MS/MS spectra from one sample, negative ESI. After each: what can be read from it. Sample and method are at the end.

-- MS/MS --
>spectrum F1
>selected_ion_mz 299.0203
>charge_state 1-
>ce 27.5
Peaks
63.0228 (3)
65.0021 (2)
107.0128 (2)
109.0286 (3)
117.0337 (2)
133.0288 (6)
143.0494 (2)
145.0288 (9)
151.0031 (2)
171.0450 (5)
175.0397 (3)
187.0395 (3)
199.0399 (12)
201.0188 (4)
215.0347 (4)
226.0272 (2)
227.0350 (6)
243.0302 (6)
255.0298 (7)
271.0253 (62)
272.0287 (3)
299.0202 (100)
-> C15H7O7-; most likely C15H8O7 as [M-H]-. No structure assigned. Class: Isoflavonoids. Confidence 0.99.
Chance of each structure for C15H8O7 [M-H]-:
- O=c1c2c(O)cc(O)cc2oc2oc3cc(O)c(O)cc3c12 (in silico) (12%)
- Demethylwedelolactone, O=c1oc2cc(O)cc(O)c2c2oc3cc(O)c(O)cc3c12 (5%)
- Isodemethylwedelolactone, O=c1oc2c(O)cc(O)cc2c2oc3cc(O)c(O)cc3c12 (4%)
- none of these (79%)
Peak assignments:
- m/z 199.0399 C12H7O3- (C3O4 lost)
- m/z 215.0347 C12H7O4- (C3O3 lost)
- m/z 227.0350 C13H7O4- (C2O3 lost)
- m/z 243.0302 C13H7O5- (C2O2 lost)
- m/z 299.0202 precursor

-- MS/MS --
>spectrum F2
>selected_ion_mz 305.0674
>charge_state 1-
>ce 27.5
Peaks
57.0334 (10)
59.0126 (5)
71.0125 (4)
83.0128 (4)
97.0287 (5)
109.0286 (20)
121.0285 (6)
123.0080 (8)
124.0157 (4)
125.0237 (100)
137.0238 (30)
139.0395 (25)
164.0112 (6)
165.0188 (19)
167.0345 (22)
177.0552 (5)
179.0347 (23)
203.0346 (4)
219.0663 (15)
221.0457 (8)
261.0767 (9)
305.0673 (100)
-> Ion formula C15H13O7-; adduct and structure open. Confidence 1.00.
Peak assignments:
- m/z 97.0287 C5H5O2-
- m/z 109.0286 C6H5O2-
- m/z 125.0237 C6H5O3-
- m/z 137.0238 C7H5O3-
- m/z 139.0395 C7H7O3-
- m/z 165.0188 C8H5O4-
- m/z 167.0345 C8H7O4-
- m/z 177.0552 C10H9O3-
- m/z 179.0347 C9H7O4-
- m/z 203.0346 C11H7O4-
- m/z 219.0663 C12H11O4- (C3H2O3 lost)
- m/z 221.0457 C11H9O5- (C4H4O2 lost)
- m/z 261.0767 C14H13O5- (CO2 lost)
- m/z 305.0673 precursor

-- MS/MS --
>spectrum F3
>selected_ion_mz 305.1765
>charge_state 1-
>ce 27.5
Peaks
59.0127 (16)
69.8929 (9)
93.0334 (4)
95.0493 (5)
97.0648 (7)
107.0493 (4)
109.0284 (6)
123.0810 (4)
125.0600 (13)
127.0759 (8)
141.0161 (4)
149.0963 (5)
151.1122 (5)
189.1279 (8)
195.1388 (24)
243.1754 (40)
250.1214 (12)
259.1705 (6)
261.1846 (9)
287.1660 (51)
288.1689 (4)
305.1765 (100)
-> Ion formula C18H25O4-; adduct and structure open. Confidence 1.00.
Peak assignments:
- m/z 95.0493 C6H7O-
- m/z 107.0493 C7H7O-
- m/z 123.0810 C8H11O-
- m/z 125.0600 C7H9O2-
- m/z 127.0759 C7H11O2-
- m/z 149.0963 C10H13O-
- m/z 151.1122 C10H15O-
- m/z 189.1279 C13H17O-
- m/z 195.1388 C12H19O2-
- m/z 243.1754 C17H23O- (CH2O3 lost)
- m/z 250.1214 C14H18O4-•
- m/z 259.1705 C17H23O2- (CH2O2 lost)
- m/z 287.1660 C18H23O3- (H2O lost)
- m/z 305.1765 precursor

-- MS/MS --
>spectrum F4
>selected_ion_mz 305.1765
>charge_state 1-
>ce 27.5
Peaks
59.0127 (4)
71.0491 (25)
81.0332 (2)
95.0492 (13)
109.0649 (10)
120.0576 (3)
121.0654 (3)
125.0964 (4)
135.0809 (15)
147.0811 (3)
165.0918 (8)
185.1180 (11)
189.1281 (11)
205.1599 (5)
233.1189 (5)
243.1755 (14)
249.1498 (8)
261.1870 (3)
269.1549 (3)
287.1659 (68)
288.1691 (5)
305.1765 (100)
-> Ion formula C18H25O4-; adduct and structure open. Confidence 1.00.
Peak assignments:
- m/z 121.0654 C8H9O-
- m/z 125.0964 C8H13O-
- m/z 135.0809 C9H11O-
- m/z 147.0811 C10H11O-
- m/z 165.0918 C10H13O2-
- m/z 185.1180 C10H17O3-
- m/z 189.1281 C13H17O-
- m/z 205.1599 C14H21O-
- m/z 233.1189 C14H17O3- (C4H8O lost)
- m/z 243.1755 C17H23O- (CH2O3 lost)
- m/z 249.1498 C15H21O3- (C3H4O lost)
- m/z 261.1870 C17H25O2- (CO2 lost)
- m/z 269.1549 C18H21O2- (2 H2O lost)
- m/z 287.1659 C18H23O3- (H2O lost)
- m/z 305.1765 precursor

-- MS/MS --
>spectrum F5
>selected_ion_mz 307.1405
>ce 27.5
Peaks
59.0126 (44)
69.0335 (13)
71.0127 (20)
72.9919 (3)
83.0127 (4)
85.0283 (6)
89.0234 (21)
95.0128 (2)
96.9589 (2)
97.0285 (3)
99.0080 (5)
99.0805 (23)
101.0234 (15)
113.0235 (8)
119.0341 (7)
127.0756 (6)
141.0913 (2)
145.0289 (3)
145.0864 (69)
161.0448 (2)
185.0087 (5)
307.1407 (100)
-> Unassigned.

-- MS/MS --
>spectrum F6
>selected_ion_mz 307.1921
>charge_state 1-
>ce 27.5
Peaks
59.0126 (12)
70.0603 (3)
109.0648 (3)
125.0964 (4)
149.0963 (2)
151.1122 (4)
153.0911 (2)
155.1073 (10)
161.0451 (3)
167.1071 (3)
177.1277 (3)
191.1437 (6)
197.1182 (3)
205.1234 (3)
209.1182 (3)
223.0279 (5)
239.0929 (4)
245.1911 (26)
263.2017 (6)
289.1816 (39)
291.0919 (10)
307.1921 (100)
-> Ion formula C18H27O4-; adduct and structure open. Confidence 1.00.
Peak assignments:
- m/z 125.0964 C8H13O-
- m/z 149.0963 C10H13O-
- m/z 151.1122 C10H15O-
- m/z 155.1073 C9H15O2-
- m/z 167.1071 C10H15O2-
- m/z 177.1277 C12H17O-
- m/z 191.1437 C13H19O-
- m/z 197.1182 C11H17O3-
- m/z 205.1234 C13H17O2-
- m/z 209.1182 C12H17O3- (C6H10O lost)
- m/z 245.1911 C17H25O- (CH2O3 lost)
- m/z 263.2017 C17H27O2- (CO2 lost)
- m/z 289.1816 C18H25O3- (H2O lost)
- m/z 307.1921 precursor

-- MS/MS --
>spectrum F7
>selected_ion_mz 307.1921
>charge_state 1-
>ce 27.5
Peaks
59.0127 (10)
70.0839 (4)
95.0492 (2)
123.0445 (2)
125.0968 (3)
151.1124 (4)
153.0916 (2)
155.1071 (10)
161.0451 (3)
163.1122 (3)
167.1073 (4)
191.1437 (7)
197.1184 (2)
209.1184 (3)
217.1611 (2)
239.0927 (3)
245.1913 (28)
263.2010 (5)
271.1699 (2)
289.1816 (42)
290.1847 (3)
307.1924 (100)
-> Ion formula C18H27O4-; adduct and structure open. Confidence 1.00.
Peak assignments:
- m/z 123.0445 C7H7O2-
- m/z 125.0968 C8H13O-
- m/z 151.1124 C10H15O-
- m/z 153.0916 C9H13O2-
- m/z 155.1071 C9H15O2-
- m/z 163.1122 C11H15O-
- m/z 167.1073 C10H15O2-
- m/z 191.1437 C13H19O-
- m/z 197.1184 C11H17O3-
- m/z 209.1184 C12H17O3- (C6H10O lost)
- m/z 245.1913 C17H25O- (CH2O3 lost)
- m/z 263.2010 C17H27O2- (CO2 lost)
- m/z 271.1699 C18H23O2- (2 H2O lost)
- m/z 289.1816 C18H25O3- (H2O lost)
- m/z 307.1924 precursor

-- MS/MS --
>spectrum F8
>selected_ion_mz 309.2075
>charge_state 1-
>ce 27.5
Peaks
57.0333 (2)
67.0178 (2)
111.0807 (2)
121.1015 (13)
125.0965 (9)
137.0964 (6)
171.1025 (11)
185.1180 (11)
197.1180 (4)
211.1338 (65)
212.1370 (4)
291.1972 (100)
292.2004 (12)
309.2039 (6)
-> Ion formula C18H29O4-; adduct and structure open. Class: Fatty Acyls. Confidence 1.00.
Peak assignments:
- m/z 121.1015 C9H13-
- m/z 125.0965 C8H13O-
- m/z 137.0964 C9H13O-
- m/z 171.1025 C9H15O3-
- m/z 185.1180 C10H17O3-
- m/z 211.1338 C12H19O3- (C6H10O lost)
- m/z 291.1972 C18H27O3- (H2O lost)
- m/z 309.2039 precursor

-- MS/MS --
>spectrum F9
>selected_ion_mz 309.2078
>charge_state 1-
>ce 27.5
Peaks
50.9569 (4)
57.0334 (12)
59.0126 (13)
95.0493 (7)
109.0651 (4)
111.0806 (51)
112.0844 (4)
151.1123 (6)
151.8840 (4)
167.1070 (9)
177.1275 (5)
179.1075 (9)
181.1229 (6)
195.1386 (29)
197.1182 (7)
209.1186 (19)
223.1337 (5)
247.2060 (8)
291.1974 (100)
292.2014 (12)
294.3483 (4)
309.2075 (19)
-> Ion formula C18H29O4-; adduct and structure open. Confidence 1.00.
Peak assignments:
- m/z 95.0493 C6H7O-
- m/z 109.0651 C7H9O-
- m/z 151.1123 C10H15O-
- m/z 167.1070 C10H15O2-
- m/z 179.1075 C11H15O2-
- m/z 181.1229 C11H17O2-
- m/z 195.1386 C12H19O2-
- m/z 197.1182 C11H17O3-
- m/z 209.1186 C12H17O3-
- m/z 223.1337 C13H19O3- (C5H10O lost)
- m/z 247.2060 C17H27O- (CH2O3 lost)
- m/z 291.1974 C18H27O3- (H2O lost)
- m/z 309.2075 precursor

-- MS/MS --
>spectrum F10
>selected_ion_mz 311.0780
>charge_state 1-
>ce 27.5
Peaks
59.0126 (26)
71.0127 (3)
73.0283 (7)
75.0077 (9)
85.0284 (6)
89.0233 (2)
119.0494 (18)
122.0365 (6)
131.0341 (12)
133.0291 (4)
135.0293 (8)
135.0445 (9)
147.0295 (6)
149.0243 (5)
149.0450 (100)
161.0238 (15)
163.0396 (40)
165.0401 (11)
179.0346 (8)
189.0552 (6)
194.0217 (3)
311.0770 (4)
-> C14H15O8-; most likely C14H16O8 as [M-H]-. No structure assigned. Class: Cinnamic acids and derivatives. Confidence 0.97.
Peak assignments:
- m/z 119.0494 C8H7O-
- m/z 131.0341 C5H7O4-
- m/z 135.0293 C4H7O5-
- m/z 135.0445 C8H7O2-
- m/z 147.0295 C5H7O5-
- m/z 149.0243 C8H5O3-
- m/z 149.0450 C5H9O5-
- m/z 161.0238 C9H5O3-
- m/z 163.0396 C9H7O3-
- m/z 165.0401 C5H9O6-
- m/z 179.0346 C9H7O4-
- m/z 189.0552 C11H9O3-
- m/z 311.0770 precursor

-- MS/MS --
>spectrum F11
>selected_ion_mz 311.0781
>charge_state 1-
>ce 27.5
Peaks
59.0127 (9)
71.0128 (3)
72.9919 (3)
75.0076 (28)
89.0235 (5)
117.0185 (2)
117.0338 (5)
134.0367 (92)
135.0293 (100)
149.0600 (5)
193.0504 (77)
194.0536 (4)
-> C14H15O8-; most likely C14H16O8 as [M-H]-. No structure assigned. Class: Cinnamic acids and derivatives. Confidence 0.99.
Chance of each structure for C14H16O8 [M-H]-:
- COc1cc(C=CC(=O)OC(C(=O)O)C(O)CO)ccc1O (in silico) (9%)
- COc1cc(C=CC(=O)OC(CO)C(O)C(=O)O)ccc1O (in silico) (5%)
- COc1cc(C=CC(=O)OCC(O)C(O)C(=O)O)ccc1O (in silico) (3%)
- none of these (83%)
Peak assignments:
- m/z 117.0338 C8H5O-
- m/z 134.0367 C8H6O2-•
- m/z 135.0293 C4H7O5-
- m/z 149.0600 C9H9O2-
- m/z 193.0504 C10H9O4-

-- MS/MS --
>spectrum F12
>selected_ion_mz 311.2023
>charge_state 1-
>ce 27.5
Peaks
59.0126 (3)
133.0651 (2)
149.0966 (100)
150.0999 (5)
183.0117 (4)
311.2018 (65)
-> C21H27O2-; most likely C21H28O2 as [M-H]-. No structure assigned. Class: Benzene and substituted derivatives. Confidence 1.00.
Chance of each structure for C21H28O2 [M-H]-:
- 4-tert-butyl-2-[(5-tert-butyl-2-hydroxyphenyl)methyl]phenol, CC(C)(C)c1ccc(O)c(Cc2cc(C(C)(C)C)ccc2O)c1 (13%)
- Cc1ccc(C(C)C)c(O)c1Cc1c(C)ccc(C(C)C)c1O (9%)
- 2-tert-butyl-6-[(3-tert-butyl-2-hydroxyphenyl)methyl]phenol, CC(C)(C)c1cccc(Cc2cccc(C(C)(C)C)c2O)c1O (5%)
- 4-butan-2-yl-2-[(5-butan-2-yl-2-hydroxyphenyl)methyl]phenol, CCC(C)c1ccc(O)c(Cc2cc(C(C)CC)ccc2O)c1 (4%)
- Cc1cc(Cc2cc(C)c(C(C)C)cc2O)c(O)cc1C(C)C (3%)
- none of these (66%)
Peak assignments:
- m/z 149.0966 C10H13O-
- m/z 311.2018 precursor

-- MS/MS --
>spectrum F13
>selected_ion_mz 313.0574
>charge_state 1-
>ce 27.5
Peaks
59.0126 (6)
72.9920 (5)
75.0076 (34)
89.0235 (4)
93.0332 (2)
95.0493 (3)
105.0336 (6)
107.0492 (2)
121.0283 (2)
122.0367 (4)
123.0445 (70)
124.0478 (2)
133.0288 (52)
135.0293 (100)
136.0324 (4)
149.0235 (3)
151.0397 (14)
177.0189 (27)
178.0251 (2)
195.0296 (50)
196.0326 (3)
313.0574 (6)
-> Ion formula C13H13O9-; adduct and structure open. Confidence 0.95.
Peak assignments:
- m/z 123.0445 C7H7O2-
- m/z 133.0288 C8H5O2-
- m/z 135.0293 C4H7O5-
- m/z 151.0397 C8H7O3-
- m/z 177.0189 C9H5O4-
- m/z 195.0296 C9H7O5-
- m/z 313.0574 precursor

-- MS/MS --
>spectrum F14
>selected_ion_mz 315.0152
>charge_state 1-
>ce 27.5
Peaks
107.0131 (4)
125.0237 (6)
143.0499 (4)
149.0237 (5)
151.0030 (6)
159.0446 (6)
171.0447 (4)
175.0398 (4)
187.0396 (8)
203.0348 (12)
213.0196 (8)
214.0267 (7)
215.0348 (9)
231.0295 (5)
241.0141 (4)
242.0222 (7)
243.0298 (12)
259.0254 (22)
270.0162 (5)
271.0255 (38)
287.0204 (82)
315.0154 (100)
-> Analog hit: Isodemethylwedelolactone | O=c1oc2c(O)cc(O)cc2c2oc3cc(O)c(O)cc3c12 | [M-H]- | delta +15.9949 | +O. 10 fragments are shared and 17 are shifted. Ion C15H7O8-, neutral C15H8O8. Treat the relationship as a lead only.
Peak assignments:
- m/z 215.0348 C12H7O4- (C3O4 lost)
- m/z 231.0295 C12H7O5- (C3O3 lost)
- m/z 243.0298 C13H7O5- (C2O3 lost)
- m/z 259.0254 C13H7O6- (C2O2 lost)
- m/z 315.0154 precursor

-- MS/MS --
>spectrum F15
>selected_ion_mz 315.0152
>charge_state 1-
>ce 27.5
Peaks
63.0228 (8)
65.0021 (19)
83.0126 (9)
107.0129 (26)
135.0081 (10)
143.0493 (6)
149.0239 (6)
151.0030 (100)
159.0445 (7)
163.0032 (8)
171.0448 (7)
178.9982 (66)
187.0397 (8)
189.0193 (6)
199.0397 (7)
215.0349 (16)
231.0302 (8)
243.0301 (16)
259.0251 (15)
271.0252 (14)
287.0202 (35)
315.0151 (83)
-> C15H7O8-; most likely C15H8O8 as [M-H]-. No structure assigned. Confidence 0.99.
Chance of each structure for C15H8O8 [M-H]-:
- O=C1C=C(c2oc3cc(O)cc(O)c3c(=O)c2O)C=C(O)C1=O (20%)
- O=C1C=CC(c2oc3cc(O)cc(O)c3c(=O)c2O)=C(O)C1=O (8%)
- none of these (72%)
Peak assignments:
- m/z 199.0397 C12H7O3-
- m/z 215.0349 C12H7O4- (C3O4 lost)
- m/z 231.0302 C12H7O5- (C3O3 lost)
- m/z 243.0301 C13H7O5- (C2O3 lost)
- m/z 259.0251 C13H7O6- (C2O2 lost)
- m/z 315.0151 precursor

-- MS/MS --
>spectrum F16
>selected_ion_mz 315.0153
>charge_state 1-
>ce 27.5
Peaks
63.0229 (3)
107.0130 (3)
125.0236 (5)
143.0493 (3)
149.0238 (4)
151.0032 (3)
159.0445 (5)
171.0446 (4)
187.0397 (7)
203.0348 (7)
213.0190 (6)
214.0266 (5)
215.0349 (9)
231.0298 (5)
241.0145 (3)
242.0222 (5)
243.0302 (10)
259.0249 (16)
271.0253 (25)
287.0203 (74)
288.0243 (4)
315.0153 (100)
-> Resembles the [M-H]- spectrum of Demethylwedelolactone (O=c1oc2cc(O)cc(O)c2c2oc3cc(O)c(O)cc3c12, m/z 299.0197); the precursor differs by +O. 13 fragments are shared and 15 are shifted. Likely C15H8O8, observed as [M-H]-. Most simply an extra oxygen (hydroxylated or oxidized form), position undetermined. Treat the relationship as a lead only.
Peak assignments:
- m/z 215.0349 C12H7O4- (C3O4 lost)
- m/z 231.0298 C12H7O5- (C3O3 lost)
- m/z 243.0302 C13H7O5- (C2O3 lost)
- m/z 259.0249 C13H7O6- (C2O2 lost)
- m/z 315.0153 precursor

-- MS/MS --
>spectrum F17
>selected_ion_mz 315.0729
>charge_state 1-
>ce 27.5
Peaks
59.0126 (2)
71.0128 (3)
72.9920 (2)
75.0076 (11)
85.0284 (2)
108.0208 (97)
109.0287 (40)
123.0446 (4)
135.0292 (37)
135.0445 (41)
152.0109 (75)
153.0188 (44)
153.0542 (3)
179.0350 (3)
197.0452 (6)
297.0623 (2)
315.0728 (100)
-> C13H15O9-; most likely C13H16O9 as [M-H]-. No structure assigned. Class: Organooxygen compounds. Confidence 0.96.
Chance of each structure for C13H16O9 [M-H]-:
- gentisic acid 5-O-beta-glucoside, O=C(O)c1cc(OC2OC(CO)C(O)C(O)C2O)ccc1O (15%)
- Protocatechuic acid 4-O-beta-glucoside, O=C(O)c1ccc(OC2OC(CO)C(O)C(O)C2O)c(O)c1 (4%)
- 2,3-dihydroxybenzoic acid 3-O-glucoside, O=C(O)c1cccc(OC2OC(CO)C(O)C(O)C2O)c1O (3%)
- 2,5-dihydroxybenzoic acid 2-O-glucoside, O=C(O)c1cc(O)ccc1OC1OC(CO)C(O)C(O)C1O (3%)
- none of these (75%)
Peak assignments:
- m/z 108.0208 C6H4O2-•
- m/z 109.0287 C6H5O2-
- m/z 135.0292 C4H7O5-
- m/z 135.0445 C8H7O2-
- m/z 152.0109 C7H4O4-•
- m/z 153.0188 C7H5O4-
- m/z 197.0452 C9H9O5-
- m/z 315.0728 precursor

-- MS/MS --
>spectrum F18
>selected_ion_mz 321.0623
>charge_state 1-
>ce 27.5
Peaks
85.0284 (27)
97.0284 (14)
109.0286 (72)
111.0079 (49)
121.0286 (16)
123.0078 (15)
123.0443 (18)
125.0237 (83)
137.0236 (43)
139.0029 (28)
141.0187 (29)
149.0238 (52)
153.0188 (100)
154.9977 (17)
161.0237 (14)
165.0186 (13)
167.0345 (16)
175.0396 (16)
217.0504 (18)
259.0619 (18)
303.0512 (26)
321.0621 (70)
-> Ion formula C15H13O8-; adduct and structure open. Confidence 1.00.
Peak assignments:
- m/z 109.0286 C6H5O2-
- m/z 111.0079 C5H3O3-
- m/z 121.0286 C7H5O2-
- m/z 123.0443 C7H7O2-
- m/z 125.0237 C6H5O3-
- m/z 137.0236 C7H5O3-
- m/z 141.0187 C6H5O4-
- m/z 149.0238 C8H5O3-
- m/z 153.0188 C7H5O4-
- m/z 161.0237 C9H5O3-
- m/z 165.0186 C8H5O4-
- m/z 167.0345 C8H7O4-
- m/z 175.0396 C10H7O3-
- m/z 217.0504 C12H9O4-
- m/z 259.0619 C14H11O5- (CH2O3 lost)
- m/z 303.0512 C15H11O7- (H2O lost)
- m/z 321.0621 precursor

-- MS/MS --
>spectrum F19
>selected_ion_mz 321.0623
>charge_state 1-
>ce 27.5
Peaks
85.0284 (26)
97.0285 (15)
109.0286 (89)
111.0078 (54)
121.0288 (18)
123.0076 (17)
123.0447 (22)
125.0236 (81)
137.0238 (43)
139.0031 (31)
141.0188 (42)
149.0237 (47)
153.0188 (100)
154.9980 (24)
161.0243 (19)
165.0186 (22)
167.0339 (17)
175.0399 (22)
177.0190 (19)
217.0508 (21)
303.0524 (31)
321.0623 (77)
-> Ion formula C15H13O8-; adduct and structure open. Confidence 1.00.
Peak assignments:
- m/z 109.0286 C6H5O2-
- m/z 121.0288 C7H5O2-
- m/z 123.0447 C7H7O2-
- m/z 125.0236 C6H5O3-
- m/z 137.0238 C7H5O3-
- m/z 141.0188 C6H5O4-
- m/z 149.0237 C8H5O3-
- m/z 153.0188 C7H5O4-
- m/z 161.0243 C9H5O3-
- m/z 165.0186 C8H5O4-
- m/z 175.0399 C10H7O3-
- m/z 177.0190 C9H5O4-
- m/z 217.0508 C12H9O4-
- m/z 321.0623 precursor

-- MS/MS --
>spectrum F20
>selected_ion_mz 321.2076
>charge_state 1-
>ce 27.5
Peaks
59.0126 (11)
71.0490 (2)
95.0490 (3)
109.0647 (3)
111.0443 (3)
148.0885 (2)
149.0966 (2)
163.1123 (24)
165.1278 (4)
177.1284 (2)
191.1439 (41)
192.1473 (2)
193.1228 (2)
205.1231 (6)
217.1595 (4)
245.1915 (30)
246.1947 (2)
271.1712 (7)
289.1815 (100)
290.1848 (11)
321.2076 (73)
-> Ion formula C19H29O4-; adduct and structure open. Class: Fatty Acyls. Confidence 0.99.
Peak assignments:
- m/z 163.1123 C11H15O-
- m/z 165.1278 C11H17O-
- m/z 191.1439 C13H19O-
- m/z 205.1231 C13H17O2-
- m/z 217.1595 C15H21O-
- m/z 245.1915 C17H25O- (C2H4O3 lost)
- m/z 271.1712 C18H23O2- (CH6O2 lost)
- m/z 289.1815 C18H25O3- (CH4O lost)
- m/z 321.2076 precursor

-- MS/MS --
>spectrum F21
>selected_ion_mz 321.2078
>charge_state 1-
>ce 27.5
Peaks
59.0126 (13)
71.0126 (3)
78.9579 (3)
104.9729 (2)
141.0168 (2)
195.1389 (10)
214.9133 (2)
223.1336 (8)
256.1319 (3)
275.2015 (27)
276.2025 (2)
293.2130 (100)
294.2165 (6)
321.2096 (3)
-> Ion formula C19H29O4-; adduct and structure open. Confidence 0.99.
Peak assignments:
- m/z 195.1389 C12H19O2-
- m/z 223.1336 C13H19O3- (C6H10O lost)
- m/z 275.2015 C18H27O2- (CH2O2 lost)
- m/z 293.2130 C18H29O3- (CO lost)
- m/z 321.2096 precursor

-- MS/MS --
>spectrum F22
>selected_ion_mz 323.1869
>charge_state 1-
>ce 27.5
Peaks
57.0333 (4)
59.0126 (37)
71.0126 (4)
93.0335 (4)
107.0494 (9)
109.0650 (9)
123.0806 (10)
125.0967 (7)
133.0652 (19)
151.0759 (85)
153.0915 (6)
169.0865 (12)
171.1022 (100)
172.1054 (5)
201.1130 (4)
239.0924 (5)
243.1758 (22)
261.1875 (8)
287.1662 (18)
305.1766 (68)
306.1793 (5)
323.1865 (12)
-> Ion formula C18H27O5-; adduct and structure open. Confidence 1.00.
Peak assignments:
- m/z 107.0494 C7H7O-
- m/z 109.0650 C7H9O-
- m/z 125.0967 C8H13O-
- m/z 133.0652 C9H9O-
- m/z 151.0759 C9H11O2-
- m/z 153.0915 C9H13O2-
- m/z 169.0865 C9H13O3-
- m/z 171.1022 C9H15O3-
- m/z 239.0924 C12H15O5- (C6H12 lost)
- m/z 243.1758 C17H23O- (CH4O4 lost)
- m/z 287.1662 C18H23O3- (2 H2O lost)
- m/z 305.1766 C18H25O4- (H2O lost)
- m/z 323.1865 precursor

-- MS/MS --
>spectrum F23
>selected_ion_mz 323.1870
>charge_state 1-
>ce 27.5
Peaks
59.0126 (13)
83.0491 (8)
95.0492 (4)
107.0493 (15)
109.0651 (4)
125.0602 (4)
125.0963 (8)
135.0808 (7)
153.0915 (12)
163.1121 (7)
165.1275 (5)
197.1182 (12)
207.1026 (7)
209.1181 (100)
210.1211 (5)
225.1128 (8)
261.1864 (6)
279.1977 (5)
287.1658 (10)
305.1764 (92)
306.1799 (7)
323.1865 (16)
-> Ion formula C18H27O5-; adduct and structure open. Confidence 1.00.
Peak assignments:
- m/z 109.0651 C7H9O-
- m/z 125.0602 C7H9O2-
- m/z 125.0963 C8H13O-
- m/z 135.0808 C9H11O-
- m/z 153.0915 C9H13O2-
- m/z 163.1121 C11H15O-
- m/z 197.1182 C11H17O3-
- m/z 207.1026 C12H15O3-
- m/z 209.1181 C12H17O3-
- m/z 225.1128 C12H17O4- (C6H10O lost)
- m/z 261.1864 C17H25O2- (CH2O3 lost)
- m/z 279.1977 C17H27O3- (CO2 lost)
- m/z 287.1658 C18H23O3- (2 H2O lost)
- m/z 305.1764 C18H25O4- (H2O lost)
- m/z 323.1865 precursor

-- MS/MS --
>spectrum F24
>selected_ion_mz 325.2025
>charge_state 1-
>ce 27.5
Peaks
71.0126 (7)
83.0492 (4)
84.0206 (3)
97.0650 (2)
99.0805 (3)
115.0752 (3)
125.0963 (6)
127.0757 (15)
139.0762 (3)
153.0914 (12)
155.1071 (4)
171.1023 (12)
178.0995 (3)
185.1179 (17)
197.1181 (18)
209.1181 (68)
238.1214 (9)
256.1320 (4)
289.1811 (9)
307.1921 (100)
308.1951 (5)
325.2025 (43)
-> C18H29O5-; most likely C18H30O5 as [M-H]-. No structure assigned. Confidence 0.99.
Peak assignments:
- m/z 127.0757 C7H11O2-
- m/z 153.0914 C9H13O2-
- m/z 171.1023 C9H15O3-
- m/z 185.1179 C10H17O3-
- m/z 197.1181 C11H17O3-
- m/z 209.1181 C12H17O3-
- m/z 289.1811 C18H25O3- (2 H2O lost)
- m/z 307.1921 C18H27O4- (H2O lost)
- m/z 325.2025 precursor

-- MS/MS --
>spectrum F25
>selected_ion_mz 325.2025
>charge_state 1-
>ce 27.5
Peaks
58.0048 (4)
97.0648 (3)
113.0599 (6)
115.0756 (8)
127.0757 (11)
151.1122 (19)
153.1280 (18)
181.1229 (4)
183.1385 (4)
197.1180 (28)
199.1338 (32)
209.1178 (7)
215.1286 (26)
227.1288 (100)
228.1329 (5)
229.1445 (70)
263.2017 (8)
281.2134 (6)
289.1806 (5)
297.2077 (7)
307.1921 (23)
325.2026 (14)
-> C18H29O5-; most likely C18H30O5 as [M-H]-. No structure assigned. Class: Fatty Acyls. Confidence 0.99.
Peak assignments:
- m/z 113.0599 C6H9O2-
- m/z 115.0756 C6H11O2-
- m/z 127.0757 C7H11O2-
- m/z 151.1122 C10H15O-
- m/z 153.1280 C10H17O-
- m/z 183.1385 C11H19O2-
- m/z 197.1180 C11H17O3-
- m/z 199.1338 C11H19O3-
- m/z 209.1178 C12H17O3-
- m/z 215.1286 C11H19O4-
- m/z 227.1288 C12H19O4- (C6H10O lost)
- m/z 229.1445 C12H21O4- (C6H8O lost)
- m/z 263.2017 C17H27O2- (CH2O3 lost)
- m/z 289.1806 C18H25O3- (2 H2O lost)
- m/z 297.2077 C17H29O4- (CO lost)
- m/z 307.1921 C18H27O4- (H2O lost)
- m/z 325.2026 precursor
